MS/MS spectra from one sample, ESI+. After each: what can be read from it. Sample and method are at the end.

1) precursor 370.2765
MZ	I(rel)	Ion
55.0545	1352	C4H7+
56.0498	359	C3H6N+
57.0701	426	C4H9+
58.9952	1242	C2H3S+
67.0543	1924	C5H7+
69.0699	1376	C5H9+
71.0855	233	C5H11+
76.0215	868	C2H6NS+
79.0542	643	C6H7+
81.0698	2159	C6H9+
83.0855	859	C6H11+
85.0106	264	C4H5S+
86.9898	403	C3H3OS+
87.0263	1043	C4H7S+
88.0215	292	C3H6NS+
88.0392	266	C3H6NO2+
91.0542	283	C7H7+
93.0698	741	C7H9+
95.0854	2103	C7H11+
97.0107	292	C5H5S+
97.1012	474	C7H13+
99.0261	227	C5H7S+
101.0418	350	C5H9S+
105.0698	224	C8H9+
107.0855	427	C8H11+
109.1011	806	C8H13+
116.0527	265	C5H10NS+
121.1011	387	C9H13+
123.1167	247	C9H15+
135.1167	302	C10H15+
266.2841	1028	C18H36N+
307.2448	319	C20H35S+
324.2719	460	C20H38NS+
335.2393	221	C21H35OS+
353.2502	315	C21H37O2S+
370.2770	9999	C21H40NO2S+ (precursor)
Assignment: Best ion formula, uncertain: C21H40NO2S+. Estimated probability 0.66. Eluted at 194 s.
Candidates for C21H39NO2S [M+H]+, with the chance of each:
  0.16 CCCCCCCCC=CCCCCCCCC1NC(C(=O)O)CS1 (in silico)
  0.84 other

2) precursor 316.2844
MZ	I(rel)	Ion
55.0545	663	C4H7+
56.0498	930	C3H6N+
57.0702	616	C4H9+
60.0446	9999	C2H6NO+
67.0543	1296	C5H7+
68.0496	244
69.0335	385
69.0699	788	C5H9+
70.0652	366
71.0856	261
72.0444	1886	C3H6NO+
72.0809	478	C4H10N+
79.0542	355
81.0698	1097	C6H9+
82.0653	279
83.0855	593	C6H11+
85.0284	1409	C4H5O2+
86.0963	1099	C5H12N+
91.0544	313
93.0699	465	C7H9+
94.0652	210
95.0855	1107	C7H11+
97.1012	297
105.0697	216
107.0858	295
109.1011	441	C8H13+
119.0856	234
157.1334	243
185.1288	210
212.2372	612	C14H30N+
250.2525	356
262.2525	209
280.2633	2409	C18H34NO+
298.2738	1594	C18H36NO2+
316.2845	6669	C18H38NO3+ (precursor)
Assignment: The ion is C18H38NO3+. Estimated probability 0.99. Eluted at 169 s.

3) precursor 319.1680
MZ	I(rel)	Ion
55.0545	922	C4H7+
56.0498	2396	C3H6N+
61.0109	1605	C2H5S+
67.0543	720	C5H7+
69.0700	819	C5H9+
79.0542	558	C6H7+
81.0699	745	C6H9+
83.0855	1193	C6H11+
86.0964	9999	C5H12N+
91.0542	457	C7H7+
93.0700	643	C7H9+
95.0854	614	C7H11+
98.0600	1094	C5H8NO+
104.0528	3650	C4H10NS+
105.0699	551	C8H9+
107.0491	269
107.0853	398
109.1013	345
115.1119	259
117.0699	253
119.0856	377
121.1012	415	C9H13+
129.0701	236
131.0857	419	C10H11+
133.1008	327
143.0860	248
145.1016	263
146.0633	1456	C6H12NOS+
146.1175	7836	C7H16NO2+
148.0759	261
169.1016	236
174.0580	629	C7H12NO2S+
181.9794	344
209.1323	1544	C8H21N2O2S+
287.1419	573	C13H23N2O3S+
301.2147	655
Assignment: Likely formula C14H26N2O4S ([M+H]+, ion C14H27N2O4S+). Class: Carboxylic acids and derivatives. Estimated probability 0.95. Eluted at 161 s.
Candidates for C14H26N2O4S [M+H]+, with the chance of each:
  0.20 COC(=O)C(CC(C)C)NC(=O)C(CCSC)NC(C)=O (in silico)
  0.80 other

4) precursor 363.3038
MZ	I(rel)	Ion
55.0545	742	C4H7+
57.0701	377	C4H9+
69.0699	868	C5H9+
71.0855	199	C5H11+
81.0698	311	C6H9+
83.0854	586	C6H11+
95.0854	283	C7H11+
97.1011	283	C7H13+
109.1011	166	C8H13+
142.0776	359	C11H10+•
155.0854	506	C12H11+
157.1010	2007	C12H13+
165.0695	198	C13H9+
167.0855	168	C13H11+
169.1010	318	C13H13+
171.1165	209	C13H15+
179.0853	294	C14H11+
180.0931	268	C14H12+•
181.1010	513	C14H13+
182.1089	234	C14H14+•
183.1167	706	C14H15+
193.1010	268	C15H13+
194.1087	384	C15H14+•
195.1167	1676	C15H15+
196.1245	266	C15H16+•
197.1322	605	C15H17+
208.1246	298	C16H16+•
209.1322	1575	C16H17+
211.1479	610	C16H19+
223.1478	1205	C17H19+
235.1478	1012	C18H19+
237.1636	352	C18H21+
249.1635	205	C19H21+
250.1713	1093	C19H22+•
251.1791	472	C19H23+
363.3040	9999	C27H39+ (precursor)
Assignment: The ion is C27H39+. Estimated probability 0.91. Eluted at 196 s.

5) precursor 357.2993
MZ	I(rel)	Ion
55.0545	5917	C4H7+
57.0337	1182	C3H5O+
57.0701	3916	C4H9+
67.0543	7226	C5H7+
69.0699	8832	C5H9+
71.0855	2093	C5H11+
75.0440	445	C3H7O2+
79.0542	3681	C6H7+
81.0698	8407	C6H9+
83.0854	6420	C6H11+
85.1010	925	C6H13+
91.0540	534	C7H7+
93.0698	4880	C7H9+
95.0855	8774	C7H11+
97.0647	2207	C6H9O+
97.1011	4021	C7H13+
107.0854	4194	C8H11+
109.1011	4401	C8H13+
111.0803	1003	C7H11O+
111.1167	1249	C8H15+
121.1011	7773	C9H13+
123.1168	1540	C9H15+
125.0958	505	C8H13O+
135.1167	6074	C10H15+
137.1323	712	C10H17+
139.1113	609	C9H15O+
149.1324	2705	C11H17+
151.1481	887	C11H19+
163.1479	1368	C12H19+
165.1634	903	C12H21+
177.1638	676	C13H21+
191.1792	521	C14H23+
247.2418	7704	C18H31+
265.2524	9999	C18H33O+
283.2627	892	C18H35O2+
339.2890	8598	C21H39O3+
Assignment: Lipid MG 18:1 (C21H40O4, [M+H]+); chains and positions are not fixed. Estimated probability 0.98. Eluted at 196 s.

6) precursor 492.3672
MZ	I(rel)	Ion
55.0545	370
57.0701	305
67.0543	682	C5H7+
69.0699	638	C5H9+
70.0651	316
72.0808	287
81.0698	897	C6H9+
83.0855	339
84.0807	306
86.0964	745	C5H12N+
93.0698	401	C7H9+
95.0854	6474	C7H11+
97.1012	276
98.9840	342
104.1068	869	C5H14NO+
105.0696	233
107.0853	232
109.1011	818	C8H13+
121.1012	279
123.1166	477	C9H15+
124.9996	499
127.0755	207
131.0854	287
133.1011	207
145.1011	398
184.0732	1308	C9H12O4+•
191.1066	343
207.2102	403	C15H27+
257.2260	276
303.2314	9999	C20H31O2+
320.3305	1294	C22H42N+
321.2420	1200	C20H33O3+
338.3409	976	C22H44NO+
474.3342	577
Assignment: Best ion formula, uncertain: C29H50NO5+. Estimated probability 0.77. Eluted at 195 s.

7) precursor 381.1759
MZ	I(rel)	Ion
55.0544	426	C4H7+
57.0703	612	C4H9+
60.0446	9999	C2H6NO+
67.0542	497	C5H7+
69.0699	421	C5H9+
70.0289	651	C3H4NO+
70.0651	3571	C4H8N+
70.9572	461
72.0807	1914	C4H10N+
74.0600	484	C3H8NO+
83.0603	687	C4H7N2+
83.0858	516	C6H11+
84.0442	4956	C4H6NO+
84.0807	3305	C5H10N+
86.0964	2126	C5H12N+
101.0710	486	C4H9N2O+
105.0658	5829	C3H9N2O2+
110.0714	1815	C5H8N3+
120.0808	8256	C8H10N+
126.0545	1512	C6H8NO2+
129.1024	1918	C6H13N2O+
131.0814	441	C5H11N2O2+
136.0757	747	C8H10NO+
164.0345	599	C8H6NO3+
166.0856	3393	C9H12NO2+
171.0766	467	C7H11N2O3+
181.0610	1822	C8H9N2O3+
188.1036	468	C7H14N3O3+
198.0885	629
199.0719	698	C8H11N2O4+
216.0977	6371	C8H14N3O4+
240.1357	390
283.1079	499	C16H15N2O3+
317.1109	519
363.1661	1889	C17H23N4O5+
364.1529	511
Assignment: Likely formula C17H24N4O6 ([M+H]+, ion C17H25N4O6+). Class: Polypeptides. Estimated probability 0.97. Eluted at 132 s.
Candidates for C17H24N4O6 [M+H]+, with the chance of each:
  0.59 Ser-Gln-Phe, NC(=O)CCC(NC(=O)C(N)CO)C(=O)NC(Cc1ccccc1)C(=O)O
  0.41 other

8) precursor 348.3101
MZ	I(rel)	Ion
55.0545	671	C4H7+
56.0497	467	C3H6N+
57.0702	546	C4H9+
60.0446	9228	C2H6NO+
67.0543	1076	C5H7+
69.0335	644	C4H5O+
69.0699	823	C5H9+
70.0651	300
71.0856	266
72.0445	682	C3H6NO+
74.0600	312
79.0544	398	C6H7+
81.0699	1136	C6H9+
83.0854	547	C6H11+
90.0549	1130	C3H8NO2+
91.0543	417	C7H7+
93.0698	386	C7H9+
95.0603	331
95.0854	887	C7H11+
97.1012	244
102.0550	270
105.0700	263
107.0856	218
109.1011	600	C8H13+
113.0596	3508	C6H9O2+
119.0856	220
133.1012	212
136.0620	308
155.1068	227
179.1429	533	C12H19O+
264.2691	229
276.2693	250
294.2803	305
312.2893	890	C19H38NO2+
330.2999	3515	C19H40NO3+
348.3105	9999	C19H42NO4+ (precursor)
Assignment: Likely formula C19H41NO4 ([M+H]+, ion C19H42NO4+). Estimated probability 0.98. Eluted at 171 s.

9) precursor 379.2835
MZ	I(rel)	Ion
55.0545	1896	C4H7+
57.0701	1830	C4H9+
67.0543	5322	C5H7+
69.0699	3610	C5H9+
79.0542	3996	C6H7+
81.0698	5624	C6H9+
91.0541	5561	C7H7+
93.0698	5458	C7H9+
95.0854	4604	C7H11+
105.0698	5258	C8H9+
107.0854	2971	C8H11+
109.1010	1618	C8H13+
117.0697	2004	C9H9+
119.0854	4858	C9H11+
121.1010	4043	C9H13+
123.0439	2578	C7H7O2+
129.0696	1577	C10H9+
131.0853	3264	C10H11+
133.1010	4062	C10H13+
135.1167	1544	C10H15+
143.0853	1760	C11H11+
145.1010	2264	C11H13+
147.1166	2444	C11H15+
157.1010	1774	C12H13+
159.1167	1400	C12H15+
161.1324	1615	C12H17+
171.1167	2459	C13H15+
175.1479	1752	C13H19+
185.1322	1935	C14H17+
189.1636	2048	C14H21+
203.1794	3061	C15H23+
245.2261	1900	C18H29+
269.2260	5385	C20H29+
287.2366	9999	C20H31O+
361.2730	1606	C23H37O3+
379.2841	9755	C23H39O4+ (precursor)
Assignment: The ion is C23H39O4+. Class: Glycerolipids. Estimated probability 1.00. Eluted at 191 s.

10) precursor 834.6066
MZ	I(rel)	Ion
81.0698	555	C6H9+
91.0540	259
93.0698	485	C7H9+
95.0854	572	C7H11+
105.0698	696	C8H9+
107.0854	592	C8H11+
109.1010	331
119.0854	701	C9H11+
121.1010	363
131.0854	396
133.1010	588	C10H13+
135.1167	265
145.1010	938	C11H13+
147.1167	559	C11H15+
157.1010	413	C12H13+
159.1167	828	C12H15+
161.1322	362
171.1166	332
173.1323	320
185.1322	488	C14H17+
199.1479	680	C15H19+
209.1324	369
213.1636	933	C16H21+
227.1431	362
227.1788	473	C17H23+
239.1790	320
241.1946	304
245.1535	566	C16H21O2+
247.1691	257
254.2026	338
319.2416	481	C24H31+
337.2521	563	C24H33O+
355.2626	9999	C24H35O2+
373.2730	6552	C24H37O3+
391.2836	479	C24H39O4+
426.3207	1955	C24H44NO5+
Assignment: The ion is C48H84NO10+. Estimated probability 0.95. Eluted at 167 s.

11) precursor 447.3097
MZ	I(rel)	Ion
55.0545	439	C4H7+
57.0701	553	C4H9+
67.0543	946	C5H7+
69.0699	813	C5H9+
71.0855	400
79.0542	240
81.0698	1290	C6H9+
83.0854	411	C6H11+
91.0542	205
93.0698	687	C7H9+
95.0854	9999	C7H11+
97.0283	236
97.1010	241
105.0698	316
107.0853	442	C8H11+
109.0647	223
109.1011	1122	C8H13+
111.1168	227
119.0854	293
121.1011	365
123.1168	590	C9H15+
127.0753	601	C7H11O2+
131.0854	521	C10H11+
133.1011	252
137.1322	307
145.1010	530	C11H13+
149.0957	228
159.1167	215
173.0960	204
177.0908	218
191.1067	461	C12H15O2+
207.2104	532	C15H27+
257.2260	329
303.2315	8671	C20H31O2+
321.2421	899	C20H33O3+
447.3094	370	C27H43O5+ (precursor)
Assignment: The ion is C27H43O5+. Estimated probability 0.96. Eluted at 195 s.

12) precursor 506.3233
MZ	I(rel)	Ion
60.0810	1433	C3H10N+
67.0543	270
71.0730	513
81.0699	260
86.0964	4809	C5H12N+
98.9841	349
104.1069	7553	C5H14NO+
124.9998	2856	C2H6O4P+
184.0733	9999	C5H15NO4P+
488.3134	540	C25H47NO6P+
506.3238	2417	C25H49NO7P+ (precursor)
Assignment: [M+H]+ of LPC 17:2, C25H48NO7P (rule-based lipid annotation). Eluted at 174 s.

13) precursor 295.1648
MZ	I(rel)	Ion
55.0545	1221	C4H7+
56.0498	475	C3H6N+
57.0702	470	C4H9+
67.0543	1207	C5H7+
69.0699	1931	C5H9+
72.0808	467	C4H10N+
79.0542	525	C6H7+
81.0699	1604	C6H9+
83.0855	997	C6H11+
84.0443	5463	C4H6NO+
84.0807	662	C5H10N+
86.0964	9999	C5H12N+
91.0541	1050	C7H7+
93.0698	808	C7H9+
95.0855	1474	C7H11+
97.1011	671	C7H13+
102.0549	787	C4H8NO2+
105.0699	489	C8H9+
107.0853	466	C8H11+
109.1012	677	C8H13+
119.0491	409	C8H7O+
119.0854	529	C9H11+
120.0807	9657	C8H10N+
121.1012	511	C9H13+
129.1021	444	C6H13N2O+
133.1011	462	C10H13+
136.0757	2866	C8H10NO+
149.1323	403	C11H17+
166.0861	3784	C9H12NO2+
182.0812	923	C9H12NO3+
186.0911	500	C12H12NO+
231.1127	2578	C13H15N2O2+
245.2262	1229
263.2370	1064
277.1174	3305
295.1653	926	C15H23N2O4+ (precursor)
Assignment: Likely formula C15H22N2O4 ([M+H]+, ion C15H23N2O4+). Class: Carboxylic acids and derivatives. Estimated probability 0.93. Eluted at 103 s.

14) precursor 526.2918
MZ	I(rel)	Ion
55.0546	1142	C4H7+
57.0338	1188	C3H5O+
57.0702	3071	C4H9+
60.0446	1278	C2H6NO+
60.0810	1372	C3H10N+
62.0603	666	C2H8NO+
67.0543	3928	C5H7+
69.0699	962	C5H9+
71.0730	1959
71.0855	1662	C5H11+
79.0542	2717	C6H7+
81.0699	2702	C6H9+
83.0856	793	C6H11+
85.1012	992	C6H13+
86.0964	9999	C5H12N+
88.0393	6655	C3H6NO2+
91.0542	3398	C7H7+
93.0698	2197	C7H9+
95.0855	2123	C7H11+
98.9841	4431	H4O4P+
104.1069	9228	C5H14NO+
105.0698	1793	C8H9+
106.0498	2993	C3H8NO3+
107.0855	903	C8H11+
109.1012	757	C8H13+
117.0697	813	C9H9+
119.0854	1139	C9H11+
124.9998	4072	C2H6O4P+
131.0854	926	C10H11+
155.0103	2590	C3H8O5P+
163.0153	984	C5H8O4P+
184.0733	5859	C5H15NO4P+
341.3046	8720	C21H41O3+
354.3036	832
385.2733	9218	C25H37O3+
421.2706	1725	C21H42O6P+
Assignment: The ion is C27H45NO7P+. Class: Glycerophospholipids. Estimated probability 0.91. Eluted at 178 s.

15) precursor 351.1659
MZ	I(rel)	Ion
55.0545	591	C4H7+
57.0702	466	C4H9+
69.0699	409	C5H9+
70.0289	380
70.0652	6679	C4H8N+
72.0808	4497	C4H10N+
75.0553	4797	C2H7N2O+
79.0545	446	C6H7+
81.0696	430	C6H9+
83.0602	494	C4H7N2+
84.0444	4548	C4H6NO+
84.0807	3051	C5H10N+
86.0966	3152	C5H12N+
87.0553	803	C3H7N2O+
90.0551	488	C3H8NO2+
91.0541	790	C7H7+
96.0444	682	C5H6NO+
101.0598	518	C5H9O2+
102.0550	460	C4H8NO2+
110.0714	656	C5H8N3+
120.0808	9999	C8H10N+
124.0395	605	C6H6NO2+
129.0658	1949	C5H9N2O2+
129.1024	1720	C6H13N2O+
130.0499	429	C5H8NO3+
136.0760	724	C8H10NO+
141.0659	908	C6H9N2O2+
152.0339	1554	C7H6NO3+
156.0771	609	C6H10N3O2+
166.0862	848	C9H12NO2+
169.0611	2693	C7H9N2O3+
186.0875	4729	C7H12N3O3+
223.1077	414	C11H15N2O3+
231.1126	522	C13H15N2O2+
327.2159	735
351.1621	537	C16H23N4O5+ (precursor)
Assignment: Likely formula C16H22N4O5 ([M+H]+, ion C16H23N4O5+). Estimated probability 0.92. Eluted at 110 s.

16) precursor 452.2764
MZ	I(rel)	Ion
55.0545	1148	C4H7+
56.0497	207
57.0338	498	C3H5O+
57.0702	371
60.0810	1635	C3H10N+
62.0602	2470	C2H8NO+
67.0543	839	C5H7+
69.0700	1548	C5H9+
71.0730	1032
79.0542	376
81.0699	988	C6H9+
83.0855	1023	C6H11+
86.0964	7267	C5H12N+
93.0699	582	C7H9+
95.0855	728	C7H11+
97.1011	606	C7H13+
98.9841	1025	H4O4P+
104.1069	8515	C5H14NO+
107.0855	373
109.1010	379
121.1011	456	C9H13+
123.1166	211
124.9998	5385	C2H6O4P+
135.1167	428	C10H15+
155.0104	629	C3H8O5P+
181.0259	1395	C5H10O5P+
184.0733	3334	C5H15NO4P+
216.0626	239
237.2212	373
240.0997	810	C8H19NO5P+
280.2631	883	C18H34NO+
311.2578	9999	C19H35O3+
391.2246	401	C19H36O6P+
434.2655	584	C21H41NO6P+
Assignment: The ion is C21H43NO7P+. Class: Glycerophospholipids. Estimated probability 0.99. Eluted at 174 s.

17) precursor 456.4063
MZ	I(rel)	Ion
57.0338	231
57.0702	287
60.0810	1012	C3H10N+
85.0283	9999	C4H5O2+
144.1017	258
315.2795	220
397.3309	300
456.4041	5292	C27H54NO4+ (precursor)
Assignment: The ion is C27H54NO4+. Class: Fatty Acyls. Estimated probability 1.00. Eluted at 188 s.

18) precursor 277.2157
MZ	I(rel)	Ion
55.0181	677
55.0545	1820	C4H7+
57.0702	451	C4H9+
67.0543	2695	C5H7+
69.0699	1861	C5H9+
71.0855	602	C5H11+
79.0542	3039	C6H7+
81.0699	3027	C6H9+
83.0855	812	C6H11+
91.0542	1734	C7H7+
93.0698	4292	C7H9+
95.0490	536	C6H7O+
95.0855	2269	C7H11+
97.0648	461	C6H9O+
97.1009	554	C7H13+
105.0698	1540	C8H9+
107.0855	2458	C8H11+
109.0648	450	C7H9O+
109.1011	1180	C8H13+
119.0854	1233	C9H11+
120.0808	485
121.1011	2043	C9H13+
123.0803	394	C8H11O+
131.0852	560	C10H11+
133.1010	1062	C10H13+
135.1167	1924	C10H15+
145.1009	684	C11H13+
147.1167	782	C11H15+
149.1324	1053	C11H17+
151.1116	452	C10H15O+
161.1322	550	C12H17+
163.1116	735
241.1948	463
259.1732	3044
259.2060	818	C18H27O+
277.2172	9999	C18H29O2+ (precursor)
Assignment: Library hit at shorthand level: FA 18:4 | C18H28O2 | [M+H]+. Double-bond position and branching are not determined. Compound class: fatty acid. Eluted at 166 s.

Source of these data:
Source: Mus musculus
Acquired on: Q Exactive
Material: stomach tissue
Method: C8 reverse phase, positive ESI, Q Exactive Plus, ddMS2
Time: 89 days
Health: uninfected
Stomach position: right
Title: Mice GIMap Stomach Positive
Accession: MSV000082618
